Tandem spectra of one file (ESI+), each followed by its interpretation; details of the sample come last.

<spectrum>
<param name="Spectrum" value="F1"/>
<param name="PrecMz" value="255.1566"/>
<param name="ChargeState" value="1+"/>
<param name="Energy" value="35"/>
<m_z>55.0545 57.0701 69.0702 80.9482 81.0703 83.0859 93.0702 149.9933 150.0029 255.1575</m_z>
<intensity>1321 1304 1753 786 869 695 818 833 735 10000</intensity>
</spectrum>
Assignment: Composition C12H24NaO4+; not identified further. Another ion of the same compound would help confirm this. Confidence 0.96. Eluted at 469 s.

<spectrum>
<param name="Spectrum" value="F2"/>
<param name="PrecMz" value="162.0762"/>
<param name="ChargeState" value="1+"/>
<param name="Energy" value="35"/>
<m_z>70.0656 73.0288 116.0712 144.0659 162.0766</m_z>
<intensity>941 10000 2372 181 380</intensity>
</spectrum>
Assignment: Main product ions: 116.0712 C5H10NO2+, 73.0288 C3H5O2+, 70.0656 C4H8N+. Composition C6H12NO4+; not identified further. Confidence 0.99. Eluted at 470 s.

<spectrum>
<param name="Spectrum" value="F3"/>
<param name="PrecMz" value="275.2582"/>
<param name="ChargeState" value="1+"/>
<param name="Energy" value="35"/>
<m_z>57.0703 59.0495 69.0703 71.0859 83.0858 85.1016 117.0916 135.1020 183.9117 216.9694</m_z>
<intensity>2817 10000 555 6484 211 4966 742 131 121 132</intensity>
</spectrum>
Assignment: Fragment formulas: 85.1016 C6H13+, 71.0859 C5H11+, 59.0495 C3H7O+, 57.0703 C4H9+. Likely formula C16H34O3 ([M+H]+, ion C16H35O3+). Confidence 0.99. Eluted at 471 s.
Candidates for C16H34O3 [M+H]+, with the chance of each: 0.11 1-(1-decoxypropan-2-yloxy)propan-2-ol, CCCCCCCCCCOCC(C)OCC(C)O | 0.08 CC(C)CCCC(C)CCOCC(C)OCC(C)O (in silico) | 0.81 not listed

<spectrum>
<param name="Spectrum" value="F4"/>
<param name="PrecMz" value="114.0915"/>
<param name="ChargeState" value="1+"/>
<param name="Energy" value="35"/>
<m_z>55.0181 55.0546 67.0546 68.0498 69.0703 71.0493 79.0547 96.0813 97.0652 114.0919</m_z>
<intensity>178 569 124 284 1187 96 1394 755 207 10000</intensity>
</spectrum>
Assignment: Fragment formulas: 79.0547 C6H7+, 69.0703 C5H9+. Composition C6H12NO+; not identified further. Confidence 1.00. Eluted at 471 s.

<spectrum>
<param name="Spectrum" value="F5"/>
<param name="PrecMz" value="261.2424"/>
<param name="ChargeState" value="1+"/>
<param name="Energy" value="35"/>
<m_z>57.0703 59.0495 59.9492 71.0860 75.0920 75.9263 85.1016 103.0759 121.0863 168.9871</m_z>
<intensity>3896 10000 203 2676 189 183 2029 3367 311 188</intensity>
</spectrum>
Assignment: Assigned ions: 59.0495 C3H7O+, 57.0703 C4H9+. Likely formula C15H32O3 ([M+H]+, ion C15H33O3+). Class: Organooxygen compounds. Confidence 0.97. Eluted at 471 s.
Candidates for C15H32O3 [M+H]+, with the chance of each: 0.45 1-[2-(2-methoxyethoxy)ethoxy]decane, CCCCCCCCCCOCCOCCOC | 0.55 not listed

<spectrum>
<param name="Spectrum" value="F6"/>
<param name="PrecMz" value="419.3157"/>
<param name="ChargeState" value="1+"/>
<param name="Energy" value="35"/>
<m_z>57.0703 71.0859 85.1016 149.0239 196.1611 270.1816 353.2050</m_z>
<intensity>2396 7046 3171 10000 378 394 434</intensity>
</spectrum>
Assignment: Level 4: C26H42O4 | [M+H]+. Eluted at 472 s.

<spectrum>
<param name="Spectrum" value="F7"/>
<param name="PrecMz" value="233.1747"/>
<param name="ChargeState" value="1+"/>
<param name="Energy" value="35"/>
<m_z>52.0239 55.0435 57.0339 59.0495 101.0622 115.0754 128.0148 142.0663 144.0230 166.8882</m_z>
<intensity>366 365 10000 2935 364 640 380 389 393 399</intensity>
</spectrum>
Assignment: Composition C12H25O4+; not identified further. Confidence 0.98. Eluted at 472 s.
Candidates, with the chance of each: 0.05 C=CCOCC(C)OCC(C)OCC(C)O as [M+H]+ | 0.05 Tetrapropylene glycol, CC(O)COC(C)COC(C)COC(C)CO as [M+H-H2O]+ | 0.90 not listed

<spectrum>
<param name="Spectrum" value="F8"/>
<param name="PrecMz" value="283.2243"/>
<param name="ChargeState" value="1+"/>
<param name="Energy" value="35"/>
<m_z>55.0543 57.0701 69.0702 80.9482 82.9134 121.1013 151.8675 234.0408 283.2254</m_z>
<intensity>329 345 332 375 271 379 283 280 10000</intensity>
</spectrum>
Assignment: Likely formula C15H32O3 ([M+Na]+, ion C15H32NaO3+). Class: Organooxygen compounds. Another ion of the same compound would help confirm this. Confidence 0.90. Eluted at 473 s.

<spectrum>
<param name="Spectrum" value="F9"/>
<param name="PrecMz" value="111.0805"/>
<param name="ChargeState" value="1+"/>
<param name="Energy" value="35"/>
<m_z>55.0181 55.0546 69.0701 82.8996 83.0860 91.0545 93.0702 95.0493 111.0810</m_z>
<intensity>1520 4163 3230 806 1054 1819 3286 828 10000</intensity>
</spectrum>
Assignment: Peaks explained: 93.0702 C7H9+, 55.0546 C4H7+. Composition C7H11O+; not identified further. Possibly formed in the source. Confidence 1.00. Eluted at 473 s.

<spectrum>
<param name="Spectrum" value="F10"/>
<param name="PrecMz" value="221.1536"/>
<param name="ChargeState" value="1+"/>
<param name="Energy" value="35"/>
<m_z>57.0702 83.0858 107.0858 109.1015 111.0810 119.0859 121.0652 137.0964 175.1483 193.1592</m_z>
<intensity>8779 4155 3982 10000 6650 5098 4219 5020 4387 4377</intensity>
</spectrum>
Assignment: Fragment formulas: 111.0810 C7H11O+, 109.1015 C8H13+, 57.0702 C4H9+. Composition C14H21O2+; not identified further. Confidence 1.00. Eluted at 474 s.

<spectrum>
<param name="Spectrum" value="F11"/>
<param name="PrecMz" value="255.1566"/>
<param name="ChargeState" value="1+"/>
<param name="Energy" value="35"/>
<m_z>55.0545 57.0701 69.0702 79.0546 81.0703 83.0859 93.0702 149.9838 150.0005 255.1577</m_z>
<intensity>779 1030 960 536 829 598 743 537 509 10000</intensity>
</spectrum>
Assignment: Composition C12H24NaO4+; not identified further. Another ion of the same compound would help confirm this. Confidence 0.96. Eluted at 474 s.

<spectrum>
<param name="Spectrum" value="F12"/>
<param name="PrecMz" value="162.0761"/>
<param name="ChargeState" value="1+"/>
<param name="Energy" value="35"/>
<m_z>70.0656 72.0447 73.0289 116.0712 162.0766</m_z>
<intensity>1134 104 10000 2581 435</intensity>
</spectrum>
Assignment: Composition C6H12NO4+; not identified further. Confidence 0.99. Eluted at 475 s.

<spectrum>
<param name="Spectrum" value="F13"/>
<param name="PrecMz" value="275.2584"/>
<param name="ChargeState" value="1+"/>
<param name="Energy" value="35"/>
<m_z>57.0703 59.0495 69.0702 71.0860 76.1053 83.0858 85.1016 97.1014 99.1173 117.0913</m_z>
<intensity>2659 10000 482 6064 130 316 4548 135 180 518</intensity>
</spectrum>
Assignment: Fragments: 85.1016 C6H13+, 71.0860 C5H11+, 59.0495 C3H7O+. Likely formula C16H34O3 ([M+H]+, ion C16H35O3+). Confidence 0.99. Eluted at 476 s.
Candidates for C16H34O3 [M+H]+, with the chance of each: 0.11 1-(1-decoxypropan-2-yloxy)propan-2-ol, CCCCCCCCCCOCC(C)OCC(C)O | 0.08 CC(C)CCCC(C)CCOCC(C)OCC(C)O (in silico) | 0.81 not listed

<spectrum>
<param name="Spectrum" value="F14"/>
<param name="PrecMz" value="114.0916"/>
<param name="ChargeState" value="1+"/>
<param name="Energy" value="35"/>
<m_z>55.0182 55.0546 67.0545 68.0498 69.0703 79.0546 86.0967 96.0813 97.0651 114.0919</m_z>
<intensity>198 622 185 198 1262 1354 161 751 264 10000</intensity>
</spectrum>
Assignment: Peaks explained: 96.0813 C6H10N+, 79.0546 C6H7+, 69.0703 C5H9+, 55.0546 C4H7+. Composition C6H12NO+; not identified further. Confidence 1.00. Eluted at 477 s.

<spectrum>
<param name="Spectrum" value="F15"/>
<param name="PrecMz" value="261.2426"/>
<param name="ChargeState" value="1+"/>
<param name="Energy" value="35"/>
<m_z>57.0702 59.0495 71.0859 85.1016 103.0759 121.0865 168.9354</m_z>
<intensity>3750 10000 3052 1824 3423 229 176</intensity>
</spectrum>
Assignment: Peaks explained: 103.0759 C5H11O2+, 71.0859 C5H11+, 59.0495 C3H7O+, 57.0702 C4H9+. Likely formula C15H32O3 ([M+H]+, ion C15H33O3+). Class: Organooxygen compounds. Confidence 0.97. Eluted at 477 s.
Candidates for C15H32O3 [M+H]+, with the chance of each: 0.45 1-[2-(2-methoxyethoxy)ethoxy]decane, CCCCCCCCCCOCCOCCOC | 0.55 not listed

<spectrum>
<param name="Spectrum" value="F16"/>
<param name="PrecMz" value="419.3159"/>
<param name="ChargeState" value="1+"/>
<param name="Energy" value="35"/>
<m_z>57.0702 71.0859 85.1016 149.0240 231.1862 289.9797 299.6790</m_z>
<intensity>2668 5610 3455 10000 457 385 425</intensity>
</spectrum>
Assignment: Main product ions: 149.0240 C8H5O3+, 85.1016 C6H13+, 71.0859 C5H11+. Formula C26H42O4 ([M+H]+), rings plus double bonds: 6. No structure assigned. Eluted at 477 s.

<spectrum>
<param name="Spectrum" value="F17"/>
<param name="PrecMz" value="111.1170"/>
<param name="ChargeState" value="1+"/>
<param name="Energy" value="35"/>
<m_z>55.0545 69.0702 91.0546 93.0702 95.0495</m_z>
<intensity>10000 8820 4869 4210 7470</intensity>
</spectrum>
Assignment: Composition C8H15+; not identified further. Confidence 1.00. Eluted at 477 s.

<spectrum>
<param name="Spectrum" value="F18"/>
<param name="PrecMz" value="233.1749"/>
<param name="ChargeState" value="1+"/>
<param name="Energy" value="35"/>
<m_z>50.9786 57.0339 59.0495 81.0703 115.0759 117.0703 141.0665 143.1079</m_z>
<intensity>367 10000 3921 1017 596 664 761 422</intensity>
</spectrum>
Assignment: Main product ions: 81.0703 C6H9+, 59.0495 C3H7O+, 57.0339 C3H5O+. Composition C12H25O4+; not identified further. Confidence 0.98. Eluted at 477 s.
Candidates, with the chance of each: 0.05 C=CCOCC(C)OCC(C)OCC(C)O as [M+H]+ | 0.05 Tetrapropylene glycol, CC(O)COC(C)COC(C)COC(C)CO as [M+H-H2O]+ | 0.90 not listed

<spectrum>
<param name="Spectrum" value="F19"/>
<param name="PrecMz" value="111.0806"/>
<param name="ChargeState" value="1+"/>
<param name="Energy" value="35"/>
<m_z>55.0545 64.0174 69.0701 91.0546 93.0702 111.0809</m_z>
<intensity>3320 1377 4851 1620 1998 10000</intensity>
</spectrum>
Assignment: Peaks explained: 93.0702 C7H9+, 69.0701 C5H9+, 55.0545 C4H7+. Composition C7H11O+; not identified further. Possibly formed in the source. Confidence 1.00. Eluted at 478 s.

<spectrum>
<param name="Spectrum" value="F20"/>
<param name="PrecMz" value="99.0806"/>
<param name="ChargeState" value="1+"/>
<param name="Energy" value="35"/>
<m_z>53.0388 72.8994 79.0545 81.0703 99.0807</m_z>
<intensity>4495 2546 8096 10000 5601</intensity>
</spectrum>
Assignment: Main product ions: 81.0703 C6H9+, 53.0388 C4H5+. Likely formula C6H10O ([M+H]+, ion C6H11O+). Confidence 0.97. Eluted at 479 s.
Candidates for C6H10O [M+H]+, with the chance of each: 0.17 Methylpentynol, C#CC(C)(O)CC | 0.06 Cyclohexanone, O=C1CCCCC1 | 0.05 1-cyclobutylethanone, CC(=O)C1CCC1 | 0.72 not listed

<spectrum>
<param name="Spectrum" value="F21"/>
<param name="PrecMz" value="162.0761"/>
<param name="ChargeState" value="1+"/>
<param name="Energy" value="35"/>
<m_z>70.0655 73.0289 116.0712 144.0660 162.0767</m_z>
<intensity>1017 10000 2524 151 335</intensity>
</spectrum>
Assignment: Fragments: 116.0712 C5H10NO2+, 73.0289 C3H5O2+. Composition C6H12NO4+; not identified further. Confidence 0.99. Eluted at 480 s.

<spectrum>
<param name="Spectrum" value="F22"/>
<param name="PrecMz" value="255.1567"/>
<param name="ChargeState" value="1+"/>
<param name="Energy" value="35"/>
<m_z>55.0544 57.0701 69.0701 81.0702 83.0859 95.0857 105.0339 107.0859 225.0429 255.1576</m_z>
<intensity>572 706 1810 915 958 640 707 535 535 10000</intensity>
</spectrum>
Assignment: Composition C12H24NaO4+; not identified further. Another ion of the same compound would help confirm this. Confidence 0.96. Eluted at 481 s.

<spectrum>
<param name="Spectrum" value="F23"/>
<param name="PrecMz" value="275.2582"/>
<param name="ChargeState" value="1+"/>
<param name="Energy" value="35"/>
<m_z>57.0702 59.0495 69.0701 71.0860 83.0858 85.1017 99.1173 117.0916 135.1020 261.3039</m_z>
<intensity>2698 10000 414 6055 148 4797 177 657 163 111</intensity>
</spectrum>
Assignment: Likely formula C16H34O3 ([M+H]+, ion C16H35O3+). Confidence 0.99. Eluted at 481 s.
Candidates for C16H34O3 [M+H]+, with the chance of each: 0.11 1-(1-decoxypropan-2-yloxy)propan-2-ol, CCCCCCCCCCOCC(C)OCC(C)O | 0.08 CC(C)CCCC(C)CCOCC(C)OCC(C)O (in silico) | 0.81 not listed

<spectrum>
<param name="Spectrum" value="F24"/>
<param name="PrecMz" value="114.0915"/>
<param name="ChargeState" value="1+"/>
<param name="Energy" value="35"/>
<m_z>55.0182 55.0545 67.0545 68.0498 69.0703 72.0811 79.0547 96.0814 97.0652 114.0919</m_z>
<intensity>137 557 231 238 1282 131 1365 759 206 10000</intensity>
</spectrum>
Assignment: Assigned ions: 79.0547 C6H7+, 69.0703 C5H9+. Composition C6H12NO+; not identified further. Confidence 1.00. Eluted at 482 s.

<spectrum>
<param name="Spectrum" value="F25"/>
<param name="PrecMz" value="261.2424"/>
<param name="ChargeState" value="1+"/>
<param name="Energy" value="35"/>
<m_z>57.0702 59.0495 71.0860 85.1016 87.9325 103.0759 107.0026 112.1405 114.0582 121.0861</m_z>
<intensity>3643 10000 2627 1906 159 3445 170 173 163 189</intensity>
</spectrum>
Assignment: Fragment formulas: 103.0759 C5H11O2+, 71.0860 C5H11+, 59.0495 C3H7O+, 57.0702 C4H9+. Likely formula C15H32O3 ([M+H]+, ion C15H33O3+). Class: Organooxygen compounds. Confidence 0.97. Eluted at 482 s.
Candidates for C15H32O3 [M+H]+, with the chance of each: 0.45 1-[2-(2-methoxyethoxy)ethoxy]decane, CCCCCCCCCCOCCOCCOC | 0.55 not listed

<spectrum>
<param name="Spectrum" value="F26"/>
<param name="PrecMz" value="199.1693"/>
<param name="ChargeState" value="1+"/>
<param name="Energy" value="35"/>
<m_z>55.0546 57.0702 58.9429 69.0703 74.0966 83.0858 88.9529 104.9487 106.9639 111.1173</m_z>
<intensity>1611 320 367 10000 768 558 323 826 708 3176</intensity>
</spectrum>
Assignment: Fragment formulas: 111.1173 C8H15+, 69.0703 C5H9+, 55.0546 C4H7+. Composition C12H23O2+; not identified further. Confidence 1.00. Eluted at 482 s.

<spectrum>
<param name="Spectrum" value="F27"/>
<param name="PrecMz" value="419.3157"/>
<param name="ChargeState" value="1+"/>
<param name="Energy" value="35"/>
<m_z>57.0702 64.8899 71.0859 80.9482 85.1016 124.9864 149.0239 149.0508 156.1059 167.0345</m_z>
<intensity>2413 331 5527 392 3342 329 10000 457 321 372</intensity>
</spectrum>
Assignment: Assigned ions: 149.0239 C8H5O3+, 85.1016 C6H13+, 71.0859 C5H11+, 57.0702 C4H9+. Formula C26H42O4 ([M+H]+), rings plus double bonds: 6. No structure assigned. Eluted at 482 s.

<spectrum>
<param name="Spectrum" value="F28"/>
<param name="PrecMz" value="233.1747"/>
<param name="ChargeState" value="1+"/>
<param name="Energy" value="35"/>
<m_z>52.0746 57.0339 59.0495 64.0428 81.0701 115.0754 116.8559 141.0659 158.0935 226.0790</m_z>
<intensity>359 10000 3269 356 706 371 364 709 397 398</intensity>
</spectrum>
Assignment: Fragments: 81.0701 C6H9+, 59.0495 C3H7O+, 57.0339 C3H5O+. Composition C12H25O4+; not identified further. Confidence 0.98. Eluted at 483 s.
Candidates, with the chance of each: 0.05 C=CCOCC(C)OCC(C)OCC(C)O as [M+H]+ | 0.05 Tetrapropylene glycol, CC(O)COC(C)COC(C)COC(C)CO as [M+H-H2O]+ | 0.90 not listed

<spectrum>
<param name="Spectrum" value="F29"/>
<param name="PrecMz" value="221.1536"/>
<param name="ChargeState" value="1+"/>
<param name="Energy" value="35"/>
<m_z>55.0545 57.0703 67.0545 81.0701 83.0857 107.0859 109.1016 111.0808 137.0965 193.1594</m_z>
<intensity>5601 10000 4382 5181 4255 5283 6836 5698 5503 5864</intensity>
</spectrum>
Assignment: Fragment formulas: 109.1016 C8H13+, 57.0703 C4H9+. Composition C14H21O2+; not identified further. Confidence 1.00. Eluted at 484 s.

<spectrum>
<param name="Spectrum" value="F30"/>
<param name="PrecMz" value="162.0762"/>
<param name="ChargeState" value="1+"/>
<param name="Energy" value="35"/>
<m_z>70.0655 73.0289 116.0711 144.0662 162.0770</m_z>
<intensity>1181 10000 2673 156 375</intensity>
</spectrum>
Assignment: Fragments: 116.0711 C5H10NO2+, 73.0289 C3H5O2+, 70.0655 C4H8N+. Composition C6H12NO4+; not identified further. Confidence 0.99. Eluted at 485 s.

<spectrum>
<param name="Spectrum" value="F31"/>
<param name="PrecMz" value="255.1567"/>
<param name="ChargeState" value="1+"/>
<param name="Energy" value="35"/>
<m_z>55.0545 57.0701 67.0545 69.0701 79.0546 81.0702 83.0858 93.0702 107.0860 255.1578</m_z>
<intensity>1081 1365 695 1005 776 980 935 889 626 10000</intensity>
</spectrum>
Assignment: Composition C12H24NaO4+; not identified further. Another ion of the same compound would help confirm this. Confidence 0.96. Eluted at 486 s.

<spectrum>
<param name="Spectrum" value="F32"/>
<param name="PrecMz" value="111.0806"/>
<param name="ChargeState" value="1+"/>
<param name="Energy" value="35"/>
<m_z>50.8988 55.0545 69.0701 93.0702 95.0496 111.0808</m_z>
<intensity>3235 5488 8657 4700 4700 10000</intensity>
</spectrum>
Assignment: Main product ions: 95.0496 C6H7O+, 93.0702 C7H9+, 69.0701 C5H9+, 55.0545 C4H7+. Likely formula C7H10O ([M+H]+, ion C7H11O+). Confidence 0.97. Eluted at 486 s.

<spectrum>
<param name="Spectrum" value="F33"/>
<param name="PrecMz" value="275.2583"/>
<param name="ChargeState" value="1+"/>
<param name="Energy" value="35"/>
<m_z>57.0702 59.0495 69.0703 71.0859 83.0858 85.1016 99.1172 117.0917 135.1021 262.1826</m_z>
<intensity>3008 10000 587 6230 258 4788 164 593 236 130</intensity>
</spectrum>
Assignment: Fragments: 71.0859 C5H11+, 59.0495 C3H7O+. Likely formula C16H34O3 ([M+H]+, ion C16H35O3+). Confidence 0.99. Eluted at 487 s.
Candidates for C16H34O3 [M+H]+, with the chance of each: 0.11 1-(1-decoxypropan-2-yloxy)propan-2-ol, CCCCCCCCCCOCC(C)OCC(C)O | 0.08 CC(C)CCCC(C)CCOCC(C)OCC(C)O (in silico) | 0.81 not listed

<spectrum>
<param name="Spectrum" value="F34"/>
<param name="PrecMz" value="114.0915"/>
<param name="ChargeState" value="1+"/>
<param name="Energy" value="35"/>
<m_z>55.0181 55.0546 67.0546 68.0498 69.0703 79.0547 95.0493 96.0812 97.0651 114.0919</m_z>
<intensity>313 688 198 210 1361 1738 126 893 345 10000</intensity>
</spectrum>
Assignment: Composition C6H12NO+; not identified further. Confidence 1.00. Eluted at 487 s.

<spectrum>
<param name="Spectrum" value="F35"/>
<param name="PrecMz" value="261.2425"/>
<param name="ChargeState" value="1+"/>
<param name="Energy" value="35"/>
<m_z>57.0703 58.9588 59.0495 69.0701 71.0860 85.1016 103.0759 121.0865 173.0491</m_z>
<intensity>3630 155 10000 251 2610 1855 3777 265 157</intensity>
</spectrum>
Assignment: Fragment formulas: 103.0759 C5H11O2+, 59.0495 C3H7O+. Likely formula C15H32O3 ([M+H]+, ion C15H33O3+). Class: Organooxygen compounds. Confidence 0.97. Eluted at 487 s.
Candidates for C15H32O3 [M+H]+, with the chance of each: 0.45 1-[2-(2-methoxyethoxy)ethoxy]decane, CCCCCCCCCCOCCOCCOC | 0.55 not listed

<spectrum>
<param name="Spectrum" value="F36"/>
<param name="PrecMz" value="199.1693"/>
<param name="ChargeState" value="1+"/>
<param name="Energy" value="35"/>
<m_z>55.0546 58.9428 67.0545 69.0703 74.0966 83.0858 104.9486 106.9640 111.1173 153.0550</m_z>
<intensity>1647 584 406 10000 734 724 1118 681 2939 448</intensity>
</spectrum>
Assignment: Main product ions: 111.1173 C8H15+, 83.0858 C6H11+, 69.0703 C5H9+, 55.0546 C4H7+. Composition C12H23O2+; not identified further. Confidence 1.00. Eluted at 487 s.

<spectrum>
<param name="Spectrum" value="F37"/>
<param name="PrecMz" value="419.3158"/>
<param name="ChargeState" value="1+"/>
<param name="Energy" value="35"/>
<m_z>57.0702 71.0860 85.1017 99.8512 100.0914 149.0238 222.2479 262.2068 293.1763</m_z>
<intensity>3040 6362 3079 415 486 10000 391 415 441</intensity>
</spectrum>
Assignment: Main product ions: 149.0238 C8H5O3+, 85.1017 C6H13+, 71.0860 C5H11+, 57.0702 C4H9+. Ion C26H43O4+; neutral C26H42O4, RDBE 6; structure open. Eluted at 488 s.

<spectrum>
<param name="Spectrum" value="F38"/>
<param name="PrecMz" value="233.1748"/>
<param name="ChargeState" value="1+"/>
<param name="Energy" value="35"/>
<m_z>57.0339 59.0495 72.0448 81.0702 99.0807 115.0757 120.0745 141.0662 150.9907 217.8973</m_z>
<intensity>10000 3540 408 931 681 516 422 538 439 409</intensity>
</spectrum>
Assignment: Fragment formulas: 81.0702 C6H9+, 59.0495 C3H7O+, 57.0339 C3H5O+. Composition C12H25O4+; not identified further. Confidence 0.98. Eluted at 488 s.
Candidates, with the chance of each: 0.05 C=CCOCC(C)OCC(C)OCC(C)O as [M+H]+ | 0.05 Tetrapropylene glycol, CC(O)COC(C)COC(C)COC(C)CO as [M+H-H2O]+ | 0.90 not listed

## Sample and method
Sample origin: Vibrio cholerae
Instrument: Thermo Fusion Orbitrap
Strain: N16961 background
Method: rp pos
Material: bacterial cells
Run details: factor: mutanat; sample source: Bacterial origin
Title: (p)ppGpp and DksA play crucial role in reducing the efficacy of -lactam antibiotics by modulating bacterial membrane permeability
